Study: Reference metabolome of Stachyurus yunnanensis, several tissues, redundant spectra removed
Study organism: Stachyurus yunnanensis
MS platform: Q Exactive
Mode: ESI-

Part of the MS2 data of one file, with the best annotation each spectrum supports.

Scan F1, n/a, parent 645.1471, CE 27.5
645.147:100[precursor] 169.014:69[C7H5O5-] 125.025:66[C6H5O3-] 124.017:16[C6H4O3-•] 123.009:11 107.014:9 168.007:9[C7H4O5-•] 313.057:9[C13H13O9-] 151.004:5 465.067:5[C20H17O13- (loss of C10H12O3)] 146.037:5 179.071:4[C10H11O3-] 493.135:4[C23H25O12- (loss of C7H4O4)] 164.048:4 139.004:3 475.127:3[C23H23O11- (loss of C7H6O5)] 295.048:3 71.014:3 140.012:3 95.014:2 211.025:2 59.014:2 161.061:2 97.030:2 101.024:2 69.035:2 81.035:2 111.009:2
Interpretation: Ion C30H29O16-, likely [M-H]- of C30H30O16; structure open.

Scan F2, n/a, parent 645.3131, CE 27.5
209.118:100[C12H17O3-] 199.098:69[C10H15O4-] 171.103:22[C9H15O3-] 227.129:19[C12H19O4-] 59.014:14[C2H3O2-] 435.187:14[C19H31O11-] 253.093:13[C9H17O8-] 645.322:9 627.302:8[C31H47O13- (loss of H2O)] 71.014:8[C3H3O2-] 101.025:8[C4H5O3-] 163.113:7[C11H15O-] 73.030:7[C3H5O2-] 235.083:7[C9H15O7-] 210.122:6 181.087:6[C10H13O3-] 609.294:6[C31H45O12- (loss of 2 H2O)] 83.050:6[C5H7O-] 201.113:6[C10H17O4-] 197.118:5[C11H17O3-] 89.025:5[C3H5O3-] 125.097:4[C8H13O-] 125.061:4[C7H9O2-] 198.122:4 391.212:4 113.024:4 155.108:4 127.113:3
Interpretation: Tentative composition C31H49O14-.

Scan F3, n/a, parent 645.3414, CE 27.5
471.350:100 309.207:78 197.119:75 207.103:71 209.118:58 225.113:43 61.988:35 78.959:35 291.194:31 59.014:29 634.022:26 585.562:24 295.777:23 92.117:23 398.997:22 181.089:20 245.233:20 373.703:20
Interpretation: No annotation.

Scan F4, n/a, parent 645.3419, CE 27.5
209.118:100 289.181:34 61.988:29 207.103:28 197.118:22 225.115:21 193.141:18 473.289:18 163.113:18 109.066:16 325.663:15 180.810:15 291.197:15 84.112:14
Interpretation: Unassigned.

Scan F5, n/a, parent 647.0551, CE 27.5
575.068:100[C25H19O16- (loss of C2O3)] 191.035:46[C10H7O4-] 261.004:45 603.063:34[C26H19O17- (loss of CO2)] 163.040:28[C9H7O3-] 217.014:28 189.020:27 161.025:22[C9H5O3-] 169.015:22[C7H5O5-] 125.025:21[C6H5O3-] 245.009:15 135.045:15[C8H7O2-] 145.030:14[C9H5O2-] 433.041:13[C19H13O12-] 201.019:11 173.025:11 219.030:9[C11H7O5-] 123.009:9 179.036:9[C9H7O4-] 235.025:9[C11H7O6-] 190.027:9 147.045:7[C9H7O2-] 363.035:7[C16H11O10-] 423.057:7 259.996:7 119.050:6[C8H7O-] 300.999:6 163.004:6
Interpretation: Ion C27H19O19-, likely [M-H]- of C27H20O19; structure open.
